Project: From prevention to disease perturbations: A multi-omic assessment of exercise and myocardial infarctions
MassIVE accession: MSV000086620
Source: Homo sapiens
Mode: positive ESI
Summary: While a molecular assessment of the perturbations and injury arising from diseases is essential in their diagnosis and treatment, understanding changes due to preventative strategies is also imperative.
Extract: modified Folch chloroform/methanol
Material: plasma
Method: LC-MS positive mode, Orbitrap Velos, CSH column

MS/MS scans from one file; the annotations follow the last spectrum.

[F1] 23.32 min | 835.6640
146.982 (11, C2H5NaO4P+), 612.609 (2), 630.619 (2), 652.601 (100), 653.605 (22), 776.594 (38, C44H84NNaO6P+ (C3H9N lost)), 777.597 (9), 835.669 (4, C47H93N2NaO6P+ precursor)
[F2] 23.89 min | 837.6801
146.982 (15, C2H5NaO4P+), 614.623 (2), 632.635 (3), 654.616 (100), 655.619 (41), 656.625 (4), 778.608 (46, C44H86NNaO6P+ (C3H9N lost)), 779.613 (20), 780.616 (2), 837.683 (4, C47H95N2NaO6P+ precursor)
[F3] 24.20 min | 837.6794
146.982 (12, C2H5NaO4P+), 614.623 (3), 632.634 (2), 654.615 (100, C42H81NNaO2+), 655.619 (17), 778.607 (38, C44H86NNaO6P+ (C3H9N lost)), 779.613 (7), 837.683 (3, C47H95N2NaO6P+ precursor)
[F4] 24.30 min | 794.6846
184.074 (22, C9H12O4+•), 252.269 (13, C17H34N+), 264.269 (100, C18H34N+), 265.272 (16), 282.279 (12, C18H36NO+), 368.389 (2), 616.640 (4, C42H82NO+), 632.635 (2)
[F5] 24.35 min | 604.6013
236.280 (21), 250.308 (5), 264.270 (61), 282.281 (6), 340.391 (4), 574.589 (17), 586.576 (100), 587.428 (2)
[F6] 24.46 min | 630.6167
250.253 (13, C17H32N+), 262.253 (100, C18H32N+), 263.257 (4), 264.268 (11, C18H34N+), 280.263 (21, C18H34NO+), 282.279 (2), 368.389 (3), 612.608 (2)
[F7] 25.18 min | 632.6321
252.269 (13, C17H34N+), 264.268 (100, C18H34N+), 265.272 (10), 282.279 (22, C18H36NO+), 283.282 (2), 368.389 (3)
[F8] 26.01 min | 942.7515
91.054 (100, C7H7+), 93.070 (66, C7H9+), 95.085 (78, C7H11+), 105.070 (74, C8H9+), 107.085 (47, C8H11+), 109.101 (42, C8H13+), 117.070 (62, C9H9+), 119.086 (89, C9H11+), 121.101 (61, C9H13+), 131.086 (81, C10H11+), 133.101 (75, C10H13+), 135.117 (40, C10H15+), 145.101 (59, C11H13+), 147.117 (41, C11H15+), 159.117 (47, C12H15+), 161.133 (34, C12H17+), 201.164 (52, C15H21+), 203.180 (54, C15H23+), 337.274 (91, C21H37O3+), 339.289 (33, C21H39O3+), 621.488 (32, C41H65O4+), 623.504 (47, C41H67O4+)
[F9] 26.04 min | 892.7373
91.054 (33, C7H7+), 93.070 (45, C7H9+), 95.085 (62, C7H11+), 105.070 (29, C8H9+), 107.085 (34, C8H11+), 109.101 (33, C8H13+), 119.085 (32, C9H11+), 121.101 (59, C9H13+), 123.117 (28, C9H15+), 131.086 (31, C10H11+), 133.101 (33, C10H13+), 135.117 (39, C10H15+), 149.132 (27, C11H17+), 163.148 (31, C12H19+), 311.258 (48, C19H35O3+), 317.209 (54), 318.213 (25), 337.274 (40, C21H37O3+), 573.488 (55, C37H65O4+), 574.491 (54), 598.489 (34), 876.715 (100)
[F10] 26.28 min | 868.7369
569.504 (3), 571.536 (20), 573.495 (48), 575.509 (5), 595.513 (3), 597.509 (29, C36H69O6+), 599.524 (6, C36H71O6+), 833.844 (8), 851.738 (100, C55H97NO5+•)
[F11] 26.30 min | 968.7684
91.054 (100, C7H7+), 93.070 (55, C7H9+), 95.085 (62, C7H11+), 105.070 (74, C8H9+), 107.085 (38, C8H11+), 109.101 (37, C8H13+), 117.070 (64, C9H9+), 119.085 (76, C9H11+), 121.101 (61, C9H13+), 129.070 (35, C10H9+), 131.086 (78, C10H11+), 133.101 (61, C10H13+), 135.117 (39, C10H15+), 145.101 (61, C11H13+), 147.117 (36, C11H15+), 159.117 (37, C12H15+), 171.117 (36, C13H15+), 201.164 (41, C15H21+), 203.180 (43, C15H23+), 339.289 (64, C21H39O3+), 623.505 (44, C41H67O4+), 649.519 (51, C43H69O4+)
[F12] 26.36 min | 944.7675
91.054 (60, C7H7+), 93.070 (36, C7H9+), 95.085 (59, C7H11+), 105.070 (51, C8H9+), 107.085 (32, C8H11+), 109.101 (34, C8H13+), 117.070 (28, C9H9+), 119.085 (68, C9H11+), 121.101 (43, C9H13+), 131.086 (37, C10H11+), 133.101 (64, C10H13+), 135.117 (26, C10H15+), 145.101 (26, C11H13+), 147.117 (32, C11H15+), 161.132 (27, C12H17+), 171.117 (24, C13H15+), 203.180 (72, C15H23+), 269.226 (29, C20H29+), 337.274 (100, C21H37O3+), 338.277 (35), 623.504 (54, C41H67O4+), 624.506 (60)
[F13] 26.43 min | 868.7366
91.053 (19, C7H7+), 93.069 (15, C7H9+), 95.085 (39, C7H11+), 97.989 (13), 107.085 (20, C8H11+), 109.101 (23, C8H13+), 109.929 (13), 121.101 (26, C9H13+), 161.132 (27, C12H17+), 162.048 (15), 221.915 (15), 234.285 (15), 381.363 (13), 389.797 (16), 464.416 (15), 543.822 (15), 547.470 (43, C35H63O4+), 571.476 (22), 575.503 (54, C37H67O4+), 595.476 (16), 794.334 (15), 852.604 (100)
[F14] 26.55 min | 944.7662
91.054 (58, C7H7+), 93.070 (36, C7H9+), 95.085 (46, C7H11+), 105.070 (43, C8H9+), 107.085 (29, C8H11+), 109.101 (26, C8H13+), 117.070 (35, C9H9+), 119.085 (47, C9H11+), 121.101 (42, C9H13+), 131.085 (50, C10H11+), 133.101 (42, C10H13+), 135.117 (29, C10H15+), 145.101 (35, C11H13+), 147.117 (26, C11H15+), 159.117 (25, C12H15+), 161.132 (22, C12H17+), 171.117 (23, C13H15+), 201.164 (31, C15H21+), 203.179 (43, C15H23+), 339.289 (100, C21H39O3+), 623.503 (50, C41H67O4+), 625.518 (38, C41H69O4+)
[F15] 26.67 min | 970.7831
91.054 (78, C7H7+), 93.070 (43, C7H9+), 95.085 (58, C7H11+), 105.070 (58, C8H9+), 107.085 (35, C8H11+), 109.101 (37, C8H13+), 117.070 (43, C9H9+), 119.085 (68, C9H11+), 121.101 (54, C9H13+), 129.070 (25, C10H9+), 131.086 (62, C10H11+), 133.101 (61, C10H13+), 135.117 (42, C10H15+), 145.101 (42, C11H13+), 147.117 (33, C11H15+), 157.101 (27, C12H13+), 159.117 (28, C12H15+), 171.117 (33, C13H15+), 203.180 (60, C15H23+), 339.289 (100, C21H39O3+), 625.519 (67, C41H69O4+), 649.519 (71, C43H69O4+)
[F16] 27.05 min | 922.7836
285.233 (2), 287.302 (4), 337.298 (2), 339.290 (5, C21H39O3+), 575.512 (7), 599.587 (7), 601.536 (100, C43H69O+), 602.239 (3), 603.499 (50, C38H67O5+), 623.509 (34, C37H69NO6+•), 625.509 (21, C40H67NO4+•), 627.506 (2), 649.511 (7), 887.710 (8), 905.749 (99)
[F17] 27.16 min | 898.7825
91.054 (4, C7H7+), 95.085 (20, C7H11+), 97.101 (4), 107.086 (5, C8H11+), 109.101 (14, C8H13+), 121.101 (12, C9H13+), 123.117 (8, C9H15+), 133.101 (4, C10H13+), 135.117 (12, C10H15+), 137.133 (4, C10H17+), 149.132 (6, C11H17+), 161.133 (4), 163.148 (5, C12H19+), 175.148 (4), 245.226 (7, C18H29+), 263.237 (15, C18H31O+), 265.252 (12, C18H33O+), 337.276 (6), 339.288 (4), 599.503 (58, C39H67O4+), 601.519 (100, C39H69O4+), 603.536 (8, C39H71O4+)
[F18] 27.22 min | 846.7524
95.085 (26, C7H11+), 97.101 (9, C7H13+), 107.085 (7, C8H11+), 109.101 (21, C8H13+), 121.101 (16, C9H13+), 123.117 (14, C9H15+), 135.117 (16, C10H15+), 137.133 (8, C10H17+), 149.133 (9, C11H17+), 163.148 (8, C12H19+), 237.221 (9, C16H29O+), 239.237 (14, C16H31O+), 261.222 (9, C18H29O+), 263.237 (7, C18H31O+), 313.274 (23, C19H37O3+), 547.473 (27, C35H63O4+), 549.487 (65, C35H65O4+), 551.504 (49, C35H67O4+), 573.487 (100, C37H65O4+), 575.503 (64, C37H67O4+), 577.520 (15, C37H69O4+), 601.519 (10, C39H69O4+)
[F19] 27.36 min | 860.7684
93.069 (7, C7H9+), 95.085 (24, C7H11+), 97.101 (9, C7H13+), 107.086 (7, C8H11+), 109.101 (20, C8H13+), 111.117 (8, C8H15+), 121.101 (11, C9H13+), 123.117 (14, C9H15+), 135.117 (13, C10H15+), 149.133 (7, C11H17+), 163.149 (5, C12H19+), 225.223 (5), 251.239 (5), 263.238 (14, C18H31O+), 265.253 (13, C18H33O+), 561.488 (63, C36H65O4+), 563.503 (100, C36H67O4+), 573.486 (10, C37H65O4+), 575.503 (49, C37H67O4+), 587.503 (40, C38H67O4+), 589.521 (15, C38H69O4+), 601.518 (42, C39H69O4+)
[F20] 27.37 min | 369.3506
95.085 (8, C7H11+), 109.101 (11, C8H13+), 121.101 (5, C9H13+), 123.117 (6, C9H15+), 133.101 (4, C10H13+), 135.117 (16, C10H15+), 147.117 (22, C11H15+), 149.132 (9, C11H17+), 161.132 (21, C12H17+), 163.148 (5, C12H19+), 175.148 (10, C13H19+), 189.164 (7, C14H21+), 203.180 (6, C15H23+), 215.179 (8, C16H23+), 229.195 (5, C17H25+), 233.226 (6, C17H29+), 243.211 (9, C18H27+), 257.226 (7, C19H29+), 259.242 (8, C19H31+), 273.258 (5, C20H33+ (C7H12 lost)), 287.273 (6, C21H35+ (C6H10 lost)), 369.352 (100, C27H45+ precursor)
[F21] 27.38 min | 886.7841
95.085 (38, C7H11+), 97.101 (14, C7H13+), 109.101 (15, C8H13+), 123.115 (12), 124.904 (9), 135.117 (17, C10H15+), 263.238 (12, C18H31O+), 286.339 (9), 305.867 (9), 323.665 (11), 463.841 (10), 529.086 (9), 587.499 (31), 589.519 (100, C38H69O4+), 599.502 (55, C39H67O4+), 600.508 (17), 601.519 (41, C39H69O4+), 689.941 (9), 774.387 (9), 868.612 (44), 869.612 (40), 870.743 (26)
[F22] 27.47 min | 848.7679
93.069 (6, C7H9+), 95.085 (12, C7H11+), 97.101 (8, C7H13+), 109.101 (13, C8H13+), 111.116 (4), 121.101 (10, C9H13+), 123.117 (6, C9H15+), 135.117 (12, C10H15+), 137.133 (6, C10H17+), 149.132 (6, C11H17+), 167.835 (3), 237.221 (14, C16H29O+), 239.239 (7), 265.252 (14, C18H33O+), 321.141 (3), 549.488 (100, C35H65O4+), 575.504 (75, C37H67O4+), 577.518 (59, C37H69O4+), 603.536 (11, C39H71O4+), 629.608 (3), 727.053 (3), 846.671 (3)
[F23] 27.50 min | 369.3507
95.085 (5, C7H11+), 109.101 (7, C8H13+), 121.101 (3, C9H13+), 123.117 (4, C9H15+), 135.117 (11, C10H15+), 147.117 (15, C11H15+), 149.133 (6, C11H17+), 161.133 (14, C12H17+), 163.148 (3, C12H19+), 175.148 (7, C13H19+), 189.164 (5, C14H21+), 203.180 (4, C15H23+), 215.180 (6, C16H23+), 229.195 (3, C17H25+), 233.226 (4, C17H29+), 243.211 (6, C18H27+), 247.242 (3, C18H31+), 257.227 (5, C19H29+), 259.242 (6, C19H31+), 273.258 (3, C20H33+ (C7H12 lost)), 287.274 (5, C21H35+ (C6H10 lost)), 369.352 (100, C27H45+ precursor)
[F24] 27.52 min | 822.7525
95.085 (14, C7H11+), 97.101 (5, C7H13+), 105.967 (4), 109.101 (9, C8H13+), 121.835 (4), 123.116 (6, C9H15+), 175.097 (4, C8H15O4+), 211.204 (6), 239.237 (9, C16H31O+), 265.252 (10, C18H33O+), 265.733 (4), 309.131 (4), 321.986 (5), 506.411 (4), 509.055 (5), 523.472 (59, C33H63O4+), 549.487 (100, C35H65O4+), 551.503 (21, C35H67O4+), 577.518 (50, C37H69O4+), 689.133 (5), 708.668 (4, C48H86NO2+), 753.605 (4)
[F25] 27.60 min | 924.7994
91.054 (47, C7H7+), 93.070 (30, C7H9+), 95.085 (73, C7H11+), 105.070 (34, C8H9+), 109.101 (49, C8H13+), 117.070 (29, C9H9+), 119.086 (44, C9H11+), 121.101 (52, C9H13+), 123.117 (29, C9H15+), 131.086 (40, C10H11+), 133.101 (44, C10H13+), 135.117 (42, C10H15+), 203.180 (56, C15H23+), 265.253 (36, C18H33O+), 339.289 (67, C21H39O3+), 341.305 (45, C21H41O3+), 577.519 (93, C37H69O4+), 578.523 (33), 603.535 (100, C39H71O4+), 604.539 (52), 605.551 (40, C39H73O4+), 625.519 (47, C41H69O4+)

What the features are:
F1 (835.6640): Ion C47H93N2NaO6P+, likely [M+Na]+ of C47H93N2O6P; structure open.
F2 (837.6801): Ion C47H95N2NaO6P+, likely [M+Na]+ of C47H95N2O6P; structure open. (p = 0.99)
F3 (837.6794): Ion C47H95N2NaO6P+, likely [M+Na]+ of C47H95N2O6P; structure open. (p = 0.99)
F4 (794.6846): Ion C48H92NO7+, likely [M+H-H2O]+ of C48H93NO8; structure open.
F5 (604.6013): Fragments are those of a ceramide. Mass fits Cer 18:1;O2/22:0, C40H79NO3, as [M+H-H2O]+.
F6 (630.6167): Composition C42H80NO2+; not identified further. (p = 1.00)
F7 (632.6321): Composition C42H82NO2+; not identified further. Likely class: Sphingolipids.
F8 (942.7515): Ion C61H100NO6+, likely [M+NH4]+ of C61H96O6; structure open. (p = 0.99)
F9 (892.7373): triacylglycerol; TG 54:8; C57H94O6; [M+NH4]+.
F10 (868.7369): Composition C55H98NO6+; not identified further. Likely class: Glycerolipids.
F11 (968.7684): Lipid: TG 60:12 (C63H98O6, [M+NH4]+). Sum composition; the individual chains are not resolved.
F12 (944.7675): Tentative composition C61H102NO6+.
F13 (868.7366): triacylglycerol; TG 52:6; C55H94O6; [M+NH4]+. Only the total of carbons and double bonds is known.
F14 (944.7662): Lipid: TG 58:10 (C61H98O6, [M+NH4]+).
F15 (970.7831): Level 3: TG 60:11 | C63H100O6 | [M+NH4]+.
F16 (922.7836): Composition C59H104NO6+; not identified further. (p = 0.92)
F17 (898.7825): Lipid: TG 54:5 (C57H100O6, [M+NH4]+). Sum composition; the individual chains are not resolved.
F18 (846.7524): Level 3: TG 50:3 | C53H96O6 | [M+NH4]+. Sum composition; the individual chains are not resolved.
F19 (860.7684): Lipid: TG 51:3 (C54H98O6, [M+NH4]+).
F20 (369.3506): Composition C27H45+; not identified further.
F21 (886.7841): Level 3: TG 53:4 | C56H100O6 | [M+NH4]+.
F22 (848.7679): triacylglycerol; TG 50:2; C53H98O6; [M+NH4]+. Sum composition; the individual chains are not resolved.
F23 (369.3507): Composition C27H45+; not identified further. Likely class: Steroids and steroid derivatives.
F24 (822.7525): Lipid: TG 48:1 (C51H96O6, [M+NH4]+).
F25 (924.7994): Level 3: TG 56:6 | C59H102O6 | [M+NH4]+.
